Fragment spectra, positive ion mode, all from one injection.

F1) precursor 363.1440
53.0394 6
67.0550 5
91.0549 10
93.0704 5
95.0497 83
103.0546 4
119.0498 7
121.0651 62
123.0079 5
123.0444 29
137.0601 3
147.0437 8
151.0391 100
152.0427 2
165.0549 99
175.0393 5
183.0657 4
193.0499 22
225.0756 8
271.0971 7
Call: Ion formula C19H23O7+; adduct and structure open. Confidence 1.00. Collision energy 27.5.
Peak formulas, by exact mass: m/z 53.0394 C4H5+; m/z 67.0550 C5H7+; m/z 91.0549 C7H7+; m/z 93.0704 C7H9+; m/z 95.0497 C6H7O+; m/z 103.0546 C8H7+; m/z 119.0498 C8H7O+; m/z 121.0651 C8H9O+; m/z 123.0444 C7H7O2+; m/z 147.0437 C9H7O2+; m/z 151.0391 C8H7O3+; m/z 165.0549 C9H9O3+; m/z 175.0393 C10H7O3+; m/z 193.0499 C10H9O4+; m/z 225.0756 C11H13O5+; m/z 271.0971 C16H15O4+ (C3H8O3 lost)

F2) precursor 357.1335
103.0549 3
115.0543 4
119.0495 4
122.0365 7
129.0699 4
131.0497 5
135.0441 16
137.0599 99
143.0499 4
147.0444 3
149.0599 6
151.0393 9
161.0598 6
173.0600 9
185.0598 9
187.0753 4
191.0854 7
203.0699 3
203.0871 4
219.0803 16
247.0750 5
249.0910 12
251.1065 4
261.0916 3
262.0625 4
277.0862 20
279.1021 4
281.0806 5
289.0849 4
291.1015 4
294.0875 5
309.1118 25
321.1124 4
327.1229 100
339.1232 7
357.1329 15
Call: Ion formula C20H21O6+; adduct and structure open. Confidence 1.00. Collision energy 27.5.
Peak formulas, by exact mass: m/z 115.0543 C9H7+; m/z 131.0497 C9H7O+; m/z 135.0441 C8H7O2+; m/z 137.0599 C8H9O2+; m/z 143.0499 C10H7O+; m/z 149.0599 C9H9O2+; m/z 151.0393 C8H7O3+; m/z 161.0598 C10H9O2+; m/z 173.0600 C11H9O2+; m/z 185.0598 C12H9O2+; m/z 191.0854 C15H11+; m/z 219.0803 C16H11O+; m/z 247.0750 C17H11O2+; m/z 249.0910 C17H13O2+; m/z 277.0862 C18H13O3+ (C2H8O3 lost); m/z 281.0806 C17H13O4+ (C3H8O2 lost); m/z 309.1118 C19H17O4+ (CH4O2 lost); m/z 321.1124 C20H17O4+ (2 H2O lost); m/z 327.1229 C19H19O5+ (CH2O lost); m/z 339.1232 C20H19O5+ (H2O lost); m/z 357.1329 precursor

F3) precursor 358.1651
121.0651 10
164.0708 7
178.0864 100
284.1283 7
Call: Ion formula C20H24NO5+; adduct and structure open. Confidence 0.96. Collision energy 27.5.
Peak formulas, by exact mass: m/z 121.0651 C8H9O+; m/z 164.0708 C9H10NO2+; m/z 178.0864 C10H12NO2+; m/z 284.1283 C17H18NO3+ (C3H6O2 lost)

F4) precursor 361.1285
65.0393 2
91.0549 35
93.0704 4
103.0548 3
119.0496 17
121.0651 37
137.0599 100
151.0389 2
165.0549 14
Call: Ion formula C19H21O7+; adduct and structure open. Confidence 0.99. Collision energy 27.5.
Peak formulas, by exact mass: m/z 91.0549 C7H7+; m/z 119.0496 C8H7O+; m/z 121.0651 C8H9O+; m/z 137.0599 C8H9O2+; m/z 165.0549 C9H9O3+
Ranked candidates for C19H22O8 [M+H-H2O]+: 30% Oleuropein aglycone, CC=C1C(O)OC=C(C(=O)OC)C1CC(=O)OCCc1ccc(O)c(O)c1; 6% 2-(3,4-Dihydroxyphenylethyl)-6-epi-elenaiate, COC(=O)C1=COC(C)C(C=O)C1CC(=O)OCCc1ccc(O)c(O)c1; 5% COC(=O)CC1C(C(=O)OCCc2ccc(O)c(O)c2)=COC(C)C1C=O; 4% oleuropein (aldehyde form), CC(=O)OC1=COC(C)C(C=O)C1CC(=O)OCCc1ccc(O)c(O)c1; 55% none of these

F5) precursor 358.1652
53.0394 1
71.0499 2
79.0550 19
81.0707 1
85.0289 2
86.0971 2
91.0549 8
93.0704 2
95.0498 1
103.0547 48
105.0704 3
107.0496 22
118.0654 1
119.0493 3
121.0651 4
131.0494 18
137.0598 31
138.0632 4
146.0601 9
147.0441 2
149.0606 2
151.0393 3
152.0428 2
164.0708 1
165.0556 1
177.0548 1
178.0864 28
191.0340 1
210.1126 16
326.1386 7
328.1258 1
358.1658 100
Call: Ion formula C20H24NO5+; adduct and structure open. Confidence 0.99. Collision energy 27.5.
Peak formulas, by exact mass: m/z 71.0499 C4H7O+; m/z 79.0550 C6H7+; m/z 91.0549 C7H7+; m/z 93.0704 C7H9+; m/z 103.0547 C8H7+; m/z 105.0704 C8H9+; m/z 107.0496 C7H7O+; m/z 119.0493 C8H7O+; m/z 121.0651 C8H9O+; m/z 131.0494 C9H7O+; m/z 137.0598 C8H9O2+; m/z 146.0601 C9H8NO+; m/z 147.0441 C9H7O2+; m/z 151.0393 C8H7O3+; m/z 178.0864 C10H12NO2+; m/z 210.1126 C11H16NO3+; m/z 326.1386 C19H20NO4+ (CH4O lost); m/z 358.1658 precursor

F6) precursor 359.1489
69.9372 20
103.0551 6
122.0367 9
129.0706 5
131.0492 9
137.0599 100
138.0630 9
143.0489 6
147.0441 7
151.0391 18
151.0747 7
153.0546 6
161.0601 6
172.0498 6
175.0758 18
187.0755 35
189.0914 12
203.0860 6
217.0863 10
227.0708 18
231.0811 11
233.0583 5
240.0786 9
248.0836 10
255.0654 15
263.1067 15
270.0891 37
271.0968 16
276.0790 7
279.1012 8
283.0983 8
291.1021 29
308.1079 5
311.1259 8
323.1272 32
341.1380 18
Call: Level 3: C20H22O6 | [M+H]+ | pinoresinol or isomer | COc1cc(C2OCC3C(c4ccc(O)c(OC)c4)OCC23)ccc1O. Collision energy 27.5.
Peak formulas, by exact mass: m/z 129.0706 C10H9+; m/z 137.0599 C8H9O2+; m/z 151.0747 C9H11O2+; m/z 175.0758 C11H11O2+; m/z 187.0755 C12H11O2+; m/z 189.0914 C12H13O2+; m/z 217.0863 C13H13O3+; m/z 227.0708 C14H11O3+; m/z 231.0811 C17H11O+; m/z 255.0654 C15H11O4+; m/z 263.1067 C18H15O2+ (C2H8O4 lost); m/z 270.0891 C16H14O4+•; m/z 271.0968 C16H15O4+ (C4H8O2 lost); m/z 291.1021 C19H15O3+ (CH8O3 lost)

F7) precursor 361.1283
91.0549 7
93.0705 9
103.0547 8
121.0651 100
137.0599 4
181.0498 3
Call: Best ion formula, uncertain: C19H21O7+. Confidence 0.80. Collision energy 27.5.
Peak formulas, by exact mass: m/z 91.0549 C7H7+; m/z 93.0705 C7H9+; m/z 103.0547 C8H7+; m/z 121.0651 C8H9O+
Ranked candidates: 9% CC=C1C(=O)OC=C(C(=O)OC)C1CC(=O)OCCc1ccc(O)cc1 as [M+H]+ (in silico); 7% COC(=O)C1=COC2COC(O)C2C1CC(=O)OCCc1ccc(O)cc1 as [M+H-H2O]+; 84% none of these

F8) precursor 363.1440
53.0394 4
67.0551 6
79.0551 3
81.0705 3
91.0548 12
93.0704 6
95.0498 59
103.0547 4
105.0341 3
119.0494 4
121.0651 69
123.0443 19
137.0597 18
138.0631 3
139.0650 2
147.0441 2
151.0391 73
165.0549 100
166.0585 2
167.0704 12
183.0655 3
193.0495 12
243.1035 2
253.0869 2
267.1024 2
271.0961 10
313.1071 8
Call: Likely formula C19H22O7 ([M+H]+, ion C19H23O7+). Confidence 0.96. Collision energy 27.5.
Peak formulas, by exact mass: m/z 53.0394 C4H5+; m/z 67.0551 C5H7+; m/z 91.0548 C7H7+; m/z 93.0704 C7H9+; m/z 95.0498 C6H7O+; m/z 103.0547 C8H7+; m/z 119.0494 C8H7O+; m/z 121.0651 C8H9O+; m/z 123.0443 C7H7O2+; m/z 137.0597 C8H9O2+; m/z 151.0391 C8H7O3+; m/z 165.0549 C9H9O3+; m/z 167.0704 C9H11O3+; m/z 193.0495 C10H9O4+; m/z 313.1071 C18H17O5+ (CH6O2 lost)
Ranked candidates for C19H22O7 [M+H]+: 13% Ligstroside-aglycone, CC=C1C(O)OC=C(C(=O)OC)C1CC(=O)OCCc1ccc(O)cc1; 87% none of these

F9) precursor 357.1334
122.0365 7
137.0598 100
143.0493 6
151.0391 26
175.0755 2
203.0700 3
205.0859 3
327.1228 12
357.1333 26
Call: Ion formula C20H21O6+; adduct and structure open. Confidence 1.00. Collision energy 27.5.
Peak formulas, by exact mass: m/z 137.0598 C8H9O2+; m/z 143.0493 C10H7O+; m/z 151.0391 C8H7O3+; m/z 327.1228 C19H19O5+ (CH2O lost); m/z 357.1333 precursor
Ranked candidates: 30% Pluviatilol, COc1cc(C2OCC3C(c4ccc5c(c4)OCO5)OCC23)ccc1O as [M+H]+; 22% 6-hydroxypinoresinol, COc1cc(C2OCC3C2COC3(O)c2ccc(O)c(OC)c2)ccc1O as [M+H-H2O]+; 8% 4alpha-hydroxypinoresinol, COc1cc(C2OC(O)C3C(c4ccc(O)c(OC)c4)OCC23)ccc1O as [M+H-H2O]+; 5% COc1cc(C2OCC3(OC3c3ccc(O)c(OC)c3)C2CO)ccc1O as [M+H-H2O]+; 35% none of these

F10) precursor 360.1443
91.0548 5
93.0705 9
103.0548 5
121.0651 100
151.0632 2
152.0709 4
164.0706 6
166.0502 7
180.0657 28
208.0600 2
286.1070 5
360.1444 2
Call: Likely formula C19H21NO6 ([M+H]+, ion C19H22NO6+). Confidence 0.97. Collision energy 27.5.
Peak formulas, by exact mass: m/z 91.0548 C7H7+; m/z 93.0705 C7H9+; m/z 103.0548 C8H7+; m/z 121.0651 C8H9O+; m/z 164.0706 C9H10NO2+; m/z 166.0502 C8H8NO3+; m/z 180.0657 C9H10NO3+; m/z 360.1444 precursor

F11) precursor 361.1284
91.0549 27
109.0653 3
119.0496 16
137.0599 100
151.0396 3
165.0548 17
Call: Ion formula C19H21O7+; adduct and structure open. Confidence 0.99. Collision energy 27.5.
Peak formulas, by exact mass: m/z 91.0549 C7H7+; m/z 119.0496 C8H7O+; m/z 137.0599 C8H9O2+; m/z 165.0548 C9H9O3+
Ranked candidates for C19H22O8 [M+H-H2O]+: 30% Oleuropein aglycone, CC=C1C(O)OC=C(C(=O)OC)C1CC(=O)OCCc1ccc(O)c(O)c1; 6% 2-(3,4-Dihydroxyphenylethyl)-6-epi-elenaiate, COC(=O)C1=COC(C)C(C=O)C1CC(=O)OCCc1ccc(O)c(O)c1; 5% COC(=O)CC1C(C(=O)OCCc2ccc(O)c(O)c2)=COC(C)C1C=O; 4% oleuropein (aldehyde form), CC(=O)OC1=COC(C)C(C=O)C1CC(=O)OCCc1ccc(O)c(O)c1; 55% none of these

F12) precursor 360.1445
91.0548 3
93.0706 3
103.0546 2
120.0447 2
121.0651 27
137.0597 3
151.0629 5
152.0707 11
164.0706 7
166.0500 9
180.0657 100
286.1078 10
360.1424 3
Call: Ion formula C19H22NO6+; adduct and structure open. Confidence 0.98. Collision energy 27.5.
Peak formulas, by exact mass: m/z 121.0651 C8H9O+; m/z 152.0707 C8H10NO2+; m/z 164.0706 C9H10NO2+; m/z 166.0500 C8H8NO3+; m/z 180.0657 C9H10NO3+; m/z 286.1078 C16H16NO4+ (C3H6O2 lost); m/z 360.1424 precursor

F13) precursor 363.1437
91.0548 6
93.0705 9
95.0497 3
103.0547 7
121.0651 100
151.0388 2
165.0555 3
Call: Ion formula C19H23O7+; adduct and structure open. Confidence 1.00. Collision energy 27.5.
Peak formulas, by exact mass: m/z 91.0548 C7H7+; m/z 93.0705 C7H9+; m/z 103.0547 C8H7+; m/z 121.0651 C8H9O+

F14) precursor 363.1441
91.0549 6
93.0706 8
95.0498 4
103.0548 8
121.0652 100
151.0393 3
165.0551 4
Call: Ion formula C19H23O7+; adduct and structure open. Confidence 1.00. Collision energy 27.5.
Peak formulas, by exact mass: m/z 91.0549 C7H7+; m/z 93.0706 C7H9+; m/z 103.0548 C8H7+; m/z 121.0652 C8H9O+

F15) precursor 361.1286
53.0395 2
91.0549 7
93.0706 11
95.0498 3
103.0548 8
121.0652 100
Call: Best ion formula, uncertain: C19H21O7+. Confidence 0.80. Collision energy 27.5.
Peak formulas, by exact mass: m/z 91.0549 C7H7+; m/z 93.0706 C7H9+; m/z 103.0548 C8H7+; m/z 121.0652 C8H9O+
Ranked candidates: 9% CC=C1C(=O)OC=C(C(=O)OC)C1CC(=O)OCCc1ccc(O)cc1 as [M+H]+ (in silico); 7% COC(=O)C1=COC2COC(O)C2C1CC(=O)OCCc1ccc(O)cc1 as [M+H-H2O]+; 84% none of these

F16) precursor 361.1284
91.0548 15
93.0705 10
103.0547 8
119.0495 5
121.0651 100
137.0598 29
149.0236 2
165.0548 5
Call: Best ion formula, uncertain: C19H21O7+. Confidence 0.80. Collision energy 27.5.
Peak formulas, by exact mass: m/z 91.0548 C7H7+; m/z 93.0705 C7H9+; m/z 103.0547 C8H7+; m/z 119.0495 C8H7O+; m/z 121.0651 C8H9O+; m/z 137.0598 C8H9O2+; m/z 165.0548 C9H9O3+
Ranked candidates: 9% CC=C1C(=O)OC=C(C(=O)OC)C1CC(=O)OCCc1ccc(O)cc1 as [M+H]+ (in silico); 7% COC(=O)C1=COC2COC(O)C2C1CC(=O)OCCc1ccc(O)cc1 as [M+H-H2O]+; 84% none of these

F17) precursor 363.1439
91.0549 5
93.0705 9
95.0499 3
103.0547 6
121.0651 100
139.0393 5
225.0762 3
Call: Ion formula C19H23O7+; adduct and structure open. Confidence 1.00. Collision energy 27.5.
Peak formulas, by exact mass: m/z 91.0549 C7H7+; m/z 93.0705 C7H9+; m/z 103.0547 C8H7+; m/z 121.0651 C8H9O+; m/z 139.0393 C7H7O3+

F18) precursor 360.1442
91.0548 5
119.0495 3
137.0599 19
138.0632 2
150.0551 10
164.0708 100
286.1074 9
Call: Likely formula C19H21NO6 ([M+H]+, ion C19H22NO6+). Confidence 0.96. Collision energy 27.5.
Peak formulas, by exact mass: m/z 91.0548 C7H7+; m/z 137.0599 C8H9O2+; m/z 150.0551 C8H8NO2+; m/z 164.0708 C9H10NO2+; m/z 286.1074 C16H16NO4+ (C3H6O2 lost)

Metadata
Organism listed for the study: Osmanthus fragrans
MS platform: Q Exactive
Study: Reference metabolome of Osmanthus fragrans, several tissues, redundant spectra removed
